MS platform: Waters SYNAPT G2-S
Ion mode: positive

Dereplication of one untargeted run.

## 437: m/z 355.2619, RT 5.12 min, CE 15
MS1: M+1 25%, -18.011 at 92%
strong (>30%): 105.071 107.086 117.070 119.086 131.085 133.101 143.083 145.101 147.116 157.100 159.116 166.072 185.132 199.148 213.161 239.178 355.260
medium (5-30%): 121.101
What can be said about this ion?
Ion formula C24H35O2+; adduct and structure open. Confidence 1.00.
Structure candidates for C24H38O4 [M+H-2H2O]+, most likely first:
- 0.14 7alpha-hydroxy-3-oxo-5beta-cholan-24-oate, CC(CCC(=O)O)C1CCC2C3C(O)CC4CC(=O)CCC4(C)C3CCC12C
- 0.08 Apocholic acid, CC(CCC(=O)O)C1CCC2=C3CCC4CC(O)CCC4(C)C3CC(O)C21C
- 0.06 CC(CCC=O)C1CCC2C3C(O)C=C4CC(O)CCC4(C)C3CC(O)C12C
- 0.72 something else
Peak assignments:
- m/z 355.260 precursor
- m/z 239.178 C18H23+ (C6H12O2 lost)
- m/z 199.148 C15H19+ (C9H16O2 lost)
- m/z 185.132 C14H17+ (C10H18O2 lost)
- m/z 159.116 C12H15+ (C12H20O2 lost)
- m/z 145.101 C11H13+
- m/z 133.101 C10H13+
- m/z 131.085 C10H11+
- m/z 121.101 C9H13+
- m/z 119.086 C9H11+
- m/z 117.070 C9H9+
- m/z 107.086 C8H11+
- m/z 105.071 C8H9+

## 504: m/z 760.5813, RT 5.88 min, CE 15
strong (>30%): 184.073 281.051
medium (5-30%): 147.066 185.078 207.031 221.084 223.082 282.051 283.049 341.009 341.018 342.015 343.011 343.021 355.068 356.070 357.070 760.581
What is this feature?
C42H83NO8P+; most likely C42H82NO8P as [M+H]+. No structure assigned. Class: Glycerophospholipids. Confidence 0.95.
Peak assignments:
- m/z 760.581 precursor
- m/z 221.084 C15H11NO+•
- m/z 184.073 C5H15NO4P+
- m/z 147.066 C6H11O4+

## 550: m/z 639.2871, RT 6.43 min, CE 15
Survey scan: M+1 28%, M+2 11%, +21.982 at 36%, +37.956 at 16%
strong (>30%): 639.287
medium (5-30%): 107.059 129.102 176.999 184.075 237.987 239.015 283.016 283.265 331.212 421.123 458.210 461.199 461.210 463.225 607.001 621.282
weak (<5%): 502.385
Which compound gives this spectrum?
C33H38F3N6O4+ fits the precursor and fragments; [M+H]+ of C33H37F3N6O4. Structure not assigned.
Peak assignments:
- m/z 639.287 precursor
- m/z 621.282 C33H36F3N6O3+ (H2O lost)
- m/z 331.212 C18H27N4O2+
- m/z 184.075 C12H10NO+
- m/z 129.102 C6H13N2O+

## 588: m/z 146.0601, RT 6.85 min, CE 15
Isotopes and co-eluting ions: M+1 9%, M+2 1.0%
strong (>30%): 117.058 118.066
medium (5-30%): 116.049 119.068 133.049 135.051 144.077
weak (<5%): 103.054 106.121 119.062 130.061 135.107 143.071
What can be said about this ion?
Ion formula C9H8NO+; adduct and structure open. Confidence 1.00.
Peak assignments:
- m/z 118.066 C8H8N+ (CO lost)
- m/z 117.058 C8H7N+•
- m/z 116.049 C8H6N+ (CH2O lost)

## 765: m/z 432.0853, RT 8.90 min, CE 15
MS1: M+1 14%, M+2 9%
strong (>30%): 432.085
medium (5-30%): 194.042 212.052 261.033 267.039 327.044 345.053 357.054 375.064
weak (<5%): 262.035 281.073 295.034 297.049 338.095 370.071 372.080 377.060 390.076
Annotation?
C14H23N3NaO7S2+; most likely C14H23N3O7S2 as [M+Na]+. No structure assigned. Confidence 0.93.
Structure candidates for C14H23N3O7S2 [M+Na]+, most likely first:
- 0.20 CCSSCC(NC(=O)CCC(NC(C)=O)C(=O)O)C(=O)NCC(=O)O (in silico)
- 0.80 something else
Peak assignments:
- m/z 432.085 precursor
- m/z 390.076 C12H21N3NaO6S2+ (C2H2O lost)
- m/z 372.080 C13H21N2NaO5S2+•
- m/z 357.054 C12H18N2NaO5S2+ (C2H5NO2 lost)
- m/z 327.044 C11H16N2NaO4S2+ (C3H7NO3 lost)

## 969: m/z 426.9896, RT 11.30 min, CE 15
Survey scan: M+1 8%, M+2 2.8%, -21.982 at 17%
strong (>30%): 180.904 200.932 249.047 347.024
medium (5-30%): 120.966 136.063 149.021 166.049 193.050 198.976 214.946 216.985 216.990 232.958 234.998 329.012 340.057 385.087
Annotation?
Formula C9H14N2O12P2, ion [M+Na]+. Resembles Uridine 5'-diphosphate (O=c1nc(O)ccn1C1OC(COP(=O)(O)OP(=O)(O)O)C(O)C1O) but not peak for peak; possibly an isomer.
Peak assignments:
- m/z 347.024 C9H13N2NaO9P+ (HPO3 lost)
- m/z 234.998 C5H9NaO7P+ (C4H5N2O5P lost)
- m/z 166.049 C8H8NO3+

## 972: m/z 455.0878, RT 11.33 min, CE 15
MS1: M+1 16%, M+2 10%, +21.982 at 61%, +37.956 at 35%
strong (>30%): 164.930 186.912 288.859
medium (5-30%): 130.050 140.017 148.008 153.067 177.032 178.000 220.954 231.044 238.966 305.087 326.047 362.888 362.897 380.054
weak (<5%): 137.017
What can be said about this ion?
No annotation.

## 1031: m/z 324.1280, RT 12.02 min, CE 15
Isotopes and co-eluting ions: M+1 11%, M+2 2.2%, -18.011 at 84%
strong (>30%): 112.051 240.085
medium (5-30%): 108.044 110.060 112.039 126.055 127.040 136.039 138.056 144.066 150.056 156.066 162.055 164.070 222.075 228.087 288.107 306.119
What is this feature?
Ion formula C12H22NO9+; adduct and structure open. Confidence 0.97.
Peak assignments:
- m/z 306.119 C12H20NO8+ (H2O lost)
- m/z 288.107 C12H18NO7+ (2 H2O lost)
- m/z 228.087 C10H14NO5+ (C2H8O4 lost)
- m/z 222.075 C11H12NO4+ (CH10O5 lost)
- m/z 164.070 C9H10NO2+ (C3H12O7 lost)
- m/z 162.055 C9H8NO2+ (C3H14O7 lost)
- m/z 156.066 C7H10NO3+ (C5H12O6 lost)
- m/z 150.056 C8H8NO2+ (C4H14O7 lost)
- m/z 144.066 C6H10NO3+ (C6H12O6 lost)
- m/z 136.039 C7H6NO2+ (C5H16O7 lost)
- m/z 127.040 C6H7O3+ (C6H15NO6 lost)
- m/z 126.055 C6H8NO2+ (C6H14O7 lost)
- m/z 112.039 C5H6NO2+
- m/z 110.060 C6H8NO+
- m/z 108.044 C6H6NO+

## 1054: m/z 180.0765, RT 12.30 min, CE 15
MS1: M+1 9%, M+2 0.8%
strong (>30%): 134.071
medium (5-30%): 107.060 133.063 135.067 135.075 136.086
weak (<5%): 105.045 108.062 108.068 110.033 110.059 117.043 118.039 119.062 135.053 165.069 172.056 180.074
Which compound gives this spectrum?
C8H10N3O2+; most likely C8H9N3O2 as [M+H]+. No structure assigned. Confidence 0.94.
Structure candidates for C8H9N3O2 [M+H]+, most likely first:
- 0.51 5,6,7,8-tetrahydropyrido[3,4-b]pyrazine-7-carboxylic acid, O=C(O)C1Cc2nccnc2CN1
- 0.49 something else
Peak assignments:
- m/z 136.086 C7H10N3+ (CO2 lost)
- m/z 134.071 C7H8N3+ (CH2O2 lost)
- m/z 133.063 C7H7N3+•
- m/z 107.060 C6H7N2+ (C2H3NO2 lost)

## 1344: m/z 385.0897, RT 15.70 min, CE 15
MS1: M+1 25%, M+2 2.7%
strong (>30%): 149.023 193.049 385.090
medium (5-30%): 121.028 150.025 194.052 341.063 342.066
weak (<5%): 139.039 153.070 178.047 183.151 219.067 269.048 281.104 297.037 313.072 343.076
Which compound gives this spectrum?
Ion formula C20H17O8+; adduct and structure open. Confidence 0.94.
Peak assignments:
- m/z 385.090 precursor
- m/z 193.049 C10H9O4+ (C10H8O4 lost)
- m/z 149.023 C8H5O3+
- m/z 121.028 C7H5O2+

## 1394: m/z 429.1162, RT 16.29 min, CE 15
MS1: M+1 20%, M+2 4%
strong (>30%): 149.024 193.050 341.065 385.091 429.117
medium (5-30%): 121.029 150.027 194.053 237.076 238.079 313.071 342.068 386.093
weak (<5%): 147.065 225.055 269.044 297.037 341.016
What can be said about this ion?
C22H21O9+; most likely C22H20O9 as [M+H]+. No structure assigned. Confidence 0.95.
Structure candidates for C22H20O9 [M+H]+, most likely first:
- 0.30 O=C1OCCOCCOC(=O)c2ccc(cc2)C(=O)OCCOC(=O)c2ccc1cc2
- 0.08 O=C1OCCOCCOC(=O)c2cccc(c2)C(=O)OCCOC(=O)c2cccc1c2
- 0.62 something else
Peak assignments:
- m/z 429.117 precursor
- m/z 385.091 C20H17O8+ (C2H4O lost)
- m/z 341.065 C18H13O7+ (C4H8O2 lost)
- m/z 313.071 C17H13O6+ (C5H8O3 lost)
- m/z 237.076 C12H13O5+ (C10H8O4 lost)
- m/z 193.050 C10H9O4+
- m/z 149.024 C8H5O3+
- m/z 121.029 C7H5O2+

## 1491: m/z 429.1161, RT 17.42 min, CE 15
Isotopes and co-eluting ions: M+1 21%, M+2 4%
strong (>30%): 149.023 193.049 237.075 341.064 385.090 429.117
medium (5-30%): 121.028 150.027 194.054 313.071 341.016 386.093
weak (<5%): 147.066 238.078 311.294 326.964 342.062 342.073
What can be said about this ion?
C22H21O9+; most likely C22H20O9 as [M+H]+. No structure assigned. Confidence 0.95.
Structure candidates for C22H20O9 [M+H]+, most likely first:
- 0.30 O=C1OCCOCCOC(=O)c2ccc(cc2)C(=O)OCCOC(=O)c2ccc1cc2
- 0.08 O=C1OCCOCCOC(=O)c2cccc(c2)C(=O)OCCOC(=O)c2cccc1c2
- 0.62 something else
Peak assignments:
- m/z 429.117 precursor
- m/z 313.071 C17H13O6+ (C5H8O3 lost)
- m/z 237.075 C12H13O5+ (C10H8O4 lost)
- m/z 193.049 C10H9O4+
- m/z 149.023 C8H5O3+
- m/z 121.028 C7H5O2+
